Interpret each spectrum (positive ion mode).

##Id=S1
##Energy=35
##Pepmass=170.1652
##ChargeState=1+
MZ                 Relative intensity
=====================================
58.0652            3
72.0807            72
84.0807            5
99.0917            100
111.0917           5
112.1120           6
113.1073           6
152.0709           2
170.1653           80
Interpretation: C9H20N3+; most likely C9H19N3 as [M+H]+. No structure assigned. Retention 515 s.
Fragment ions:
- 72.0807 C4H10N+ (C5H10N2 lost)
- 84.0807 C5H10N+ (C4H10N2 lost)
- 99.0917 C5H11N2+ (C4H9N lost)
- 111.0917 C6H11N2+ (C3H9N lost)
- 112.1120 C7H14N+ (C2H6N2 lost)
- 113.1073 C6H13N2+ (C3H7N lost)
- 170.1653 C9H20N3+ (precursor)

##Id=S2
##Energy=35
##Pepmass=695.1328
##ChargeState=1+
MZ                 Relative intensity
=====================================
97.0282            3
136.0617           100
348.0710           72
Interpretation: The ion is C20H29N10O14P2+. Likely class: Purine nucleotides. Retention 513 s.
Fragment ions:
- 136.0617 C5H6N5+

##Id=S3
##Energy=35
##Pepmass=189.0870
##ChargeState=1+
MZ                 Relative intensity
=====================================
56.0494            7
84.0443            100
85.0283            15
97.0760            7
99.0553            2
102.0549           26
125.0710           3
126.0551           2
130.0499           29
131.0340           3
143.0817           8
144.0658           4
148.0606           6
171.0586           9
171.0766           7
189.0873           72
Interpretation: C7H13N2O4+; most likely C7H12N2O4 as [M+H]+. No structure assigned. Likely class: Carboxylic acids and derivatives. Retention 515 s.
Chance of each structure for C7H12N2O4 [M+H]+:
- 2-(1-aminoethylideneamino)pentanedioic acid, CC(N)=NC(CCC(=O)O)C(=O)O 39%
- 2-(ethyldiazenyl)pentanedioic acid, CCN=NC(CCC(=O)O)C(=O)O 6%
- 2-(methyliminomethylamino)pentanedioic acid, CN=CNC(CCC(=O)O)C(=O)O 5%
- none of these 50%
Fragment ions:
- 56.0494 C3H6N+ (C4H7NO4 lost)
- 84.0443 C4H6NO+ (C3H7NO3 lost)
- 85.0283 C4H5O2+ (C3H8N2O2 lost)
- 97.0760 C5H9N2+ (C2H4O4 lost)
- 102.0549 C4H8NO2+ (C3H5NO2 lost)
- 130.0499 C5H8NO3+ (C2H5NO lost)
- 143.0817 C6H11N2O2+ (CH2O2 lost)
- 144.0658 C6H10NO3+ (CH3NO lost)
- 148.0606 C5H10NO4+ (C2H3N lost)
- 171.0766 C7H11N2O3+ (H2O lost)
- 189.0873 C7H13N2O4+ (precursor)

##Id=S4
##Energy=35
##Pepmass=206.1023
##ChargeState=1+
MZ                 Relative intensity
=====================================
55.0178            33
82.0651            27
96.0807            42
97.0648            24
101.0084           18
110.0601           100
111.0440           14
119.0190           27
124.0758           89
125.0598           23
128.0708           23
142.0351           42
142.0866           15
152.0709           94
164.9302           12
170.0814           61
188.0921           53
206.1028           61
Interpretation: C8H16NO5+; most likely C8H15NO5 as [M+H]+. No structure assigned. Retention 517 s.
Chance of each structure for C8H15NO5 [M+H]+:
- NC(CCC(=O)O)C(O)CCC(=O)O (in silico) 6%
- 3-amino-4-hydroxyoctanedioic acid, NC(CC(=O)O)C(O)CCCC(=O)O 3%
- NC(CCCC(=O)O)C(O)CC(=O)O (in silico) 3%
- none of these 88%
Fragment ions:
- 55.0178 C3H3O+ (C5H13NO4 lost)
- 82.0651 C5H8N+ (C3H8O5 lost)
- 96.0807 C6H10N+ (C2H6O5 lost)
- 97.0648 C6H9O+ (C2H7NO4 lost)
- 110.0601 C6H8NO+ (C2H8O4 lost)
- 111.0440 C6H7O2+ (C2H9NO3 lost)
- 124.0758 C7H10NO+ (CH6O4 lost)
- 125.0598 C7H9O2+ (CH7NO3 lost)
- 128.0708 C6H10NO2+ (C2H6O3 lost)
- 142.0866 C7H12NO2+ (CH2O2 + H2O lost)
- 152.0709 C8H10NO2+ (3 H2O lost)
- 170.0814 C8H12NO3+ (2 H2O lost)
- 188.0921 C8H14NO4+ (H2O lost)
- 206.1028 C8H16NO5+ (precursor)

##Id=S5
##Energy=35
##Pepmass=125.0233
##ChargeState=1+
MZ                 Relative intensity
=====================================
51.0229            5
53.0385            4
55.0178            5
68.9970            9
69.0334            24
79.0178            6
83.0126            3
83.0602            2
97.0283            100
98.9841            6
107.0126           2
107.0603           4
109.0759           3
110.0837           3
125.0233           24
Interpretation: The ion is C6H5O3+. Possibly formed in the source. Retention 541 s.
Fragment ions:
- 51.0229 C4H3+ (C2H2O3 lost)
- 55.0178 C3H3O+ (C3H2O2 lost)
- 68.9970 C3HO2+ (C3H4O lost)
- 69.0334 C4H5O+ (C2O2 lost)
- 79.0178 C5H3O+ (CH2O2 lost)
- 97.0283 C5H5O2+ (CO lost)
- 125.0233 C6H5O3+ (precursor)

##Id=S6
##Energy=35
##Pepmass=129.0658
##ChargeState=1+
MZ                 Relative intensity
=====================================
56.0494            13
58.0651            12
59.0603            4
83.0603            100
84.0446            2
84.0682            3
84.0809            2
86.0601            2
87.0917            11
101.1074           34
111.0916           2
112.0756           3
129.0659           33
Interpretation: The ion is C5H9N2O2+. Likely class: Carboxylic acids and derivatives. Retention 473 s.
Chance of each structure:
- Glutamine, NC(=O)CCC(N)C(=O)O as [M+H-H2O]+ 30%
- 2-Amino-4-cyanobutanoic acid, N#CCCC(N)C(=O)O as [M+H]+ 17%
- 5-amino-3,4-dihydro-2H-pyrrole-2-carboxylic acid, NC1=NC(C(=O)O)CC1 as [M+H]+ 6%
- none of these 47%
Fragment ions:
- 56.0494 C3H6N+ (C2H3NO2 lost)
- 58.0651 C3H8N+ (C2HNO2 lost)
- 59.0603 C2H7N2+ (C3H2O2 lost)
- 83.0603 C4H7N2+ (CH2O2 lost)
- 129.0659 C5H9N2O2+ (precursor)

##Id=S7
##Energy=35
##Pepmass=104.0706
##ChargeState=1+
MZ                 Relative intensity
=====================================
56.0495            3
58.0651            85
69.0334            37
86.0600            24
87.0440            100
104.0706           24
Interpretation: The ion is C4H10NO2+. Retention 475 s.
Fragment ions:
- 58.0651 C3H8N+ (CH2O2 lost)
- 69.0334 C4H5O+ (H2O + NH3 lost)
- 86.0600 C4H8NO+ (H2O lost)
- 87.0440 C4H7O2+ (NH3 lost)
- 104.0706 C4H10NO2+ (precursor)

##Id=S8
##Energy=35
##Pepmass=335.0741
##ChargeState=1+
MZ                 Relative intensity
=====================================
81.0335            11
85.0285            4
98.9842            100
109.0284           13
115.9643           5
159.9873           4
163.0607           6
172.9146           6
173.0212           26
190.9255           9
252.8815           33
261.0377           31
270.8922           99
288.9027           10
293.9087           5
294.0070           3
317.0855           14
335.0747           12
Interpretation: C9H20O11P+; most likely C9H19O11P as [M+H]+. No structure assigned. Retention 548 s.
Chance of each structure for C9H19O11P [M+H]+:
- Glycerylphosphoinositol, O=P(O)(OCC(O)CO)OC1C(O)C(O)C(O)C(O)C1O 21%
- O=P(O)(OC(CO)CO)OC1C(O)C(O)C(O)C(O)C1O (in silico) 3%
- none of these 76%
Fragment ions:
- 81.0335 C5H5O+
- 98.9842 H4O4P+
- 109.0284 C6H5O2+
- 163.0607 C6H11O5+ (C3H9O6P lost)
- 173.0212 C3H10O6P+ (C6H10O5 lost)
- 261.0377 C6H14O9P+ (C3H6O2 lost)
- 335.0747 C9H20O11P+ (precursor)

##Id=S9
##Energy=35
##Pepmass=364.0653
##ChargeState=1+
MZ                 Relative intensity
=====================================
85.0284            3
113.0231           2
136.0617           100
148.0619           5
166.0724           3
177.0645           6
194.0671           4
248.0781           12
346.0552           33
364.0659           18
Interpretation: C10H15N5O8P+; most likely C10H14N5O8P as [M+H]+. No structure assigned. Retention 512 s.
Chance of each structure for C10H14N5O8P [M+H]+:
- Fosdenopterin, Nc1nc2c(c(=O)[nH]1)NC1C(N2)OC2COP(=O)(O)OC2C1(O)O 7%
- Nc1ncnc2c1ncn2C1(O)OC(COP(=O)(O)O)C(O)C1O (in silico) 3%
- none of these 90%
Fragment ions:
- 136.0617 C5H6N5+
- 148.0619 C6H6N5+
- 194.0671 C7H8N5O2+ (C3H7O6P lost)
- 346.0552 C10H13N5O7P+ (H2O lost)
- 364.0659 C10H15N5O8P+ (precursor)

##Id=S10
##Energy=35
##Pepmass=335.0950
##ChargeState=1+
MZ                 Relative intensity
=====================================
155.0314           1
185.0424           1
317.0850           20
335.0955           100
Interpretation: C11H20NaO10+; most likely C11H20O10 as [M+Na]+. No structure assigned. Retention 477 s.
Chance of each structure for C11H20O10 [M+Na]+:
- Gaxilose, O=CC(O)C(O)C(CO)OC1OC(CO)C(O)C(O)C1O 20%
- 2-O-b-Galactopyranosyl-xylose, OCC1OC(OC2C(O)OCC(O)C2O)C(O)C(O)C1O 11%
- Galactose-beta-1,4-xylose, OCC1OC(OC2COC(O)C(O)C2O)C(O)C(O)C1O 9%
- beta-Gal-(1->3)-Ara, OCC1OC(OC2C(O)COC(O)C2O)C(O)C(O)C1O 8%
- none of these 52%
Fragment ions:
- 185.0424 C6H10NaO5+ (C5H10O5 lost)
- 317.0850 C11H18NaO9+ (H2O lost)
- 335.0955 C11H20NaO10+ (precursor)

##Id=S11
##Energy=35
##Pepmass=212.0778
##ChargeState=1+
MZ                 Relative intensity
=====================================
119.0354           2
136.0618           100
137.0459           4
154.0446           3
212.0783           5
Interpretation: C7H10N5O3+; most likely C7H9N5O3 as [M+H]+. No structure assigned. Likely class: Imidazopyrimidines. Retention 513 s.
Chance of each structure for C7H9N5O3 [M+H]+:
- 2-(6-aminopurin-9-yl)ethane-1,1,2-triol, Nc1ncnc2c1ncn2C(O)C(O)O 33%
- Nc1ncnc2c1ncn2C(O)(O)CO (in silico) 7%
- none of these 60%
Fragment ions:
- 136.0618 C5H6N5+ (C2H4O3 lost)
- 212.0783 C7H10N5O3+ (precursor)

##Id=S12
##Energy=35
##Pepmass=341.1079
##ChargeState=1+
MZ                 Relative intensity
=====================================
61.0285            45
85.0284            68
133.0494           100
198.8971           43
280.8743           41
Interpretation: The ion is C12H21O11+. Retention 544 s.
Chance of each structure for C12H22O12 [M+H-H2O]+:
- melibionic acid, O=C(O)C(O)C(O)C(O)C(O)COC1OC(CO)C(O)C(O)C1O 10%
- none of these 90%
Fragment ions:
- 61.0285 C2H5O2+
- 85.0284 C4H5O2+
- 133.0494 C5H9O4+

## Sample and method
Species: Homo sapiens
Mass spectrometer: Thermo Orbitrap Fusion Lumos Tribrid
Clinical group: leukemia
Method: HILIC positive mode
Material: pre-infusion CD19 CAR-T cells
This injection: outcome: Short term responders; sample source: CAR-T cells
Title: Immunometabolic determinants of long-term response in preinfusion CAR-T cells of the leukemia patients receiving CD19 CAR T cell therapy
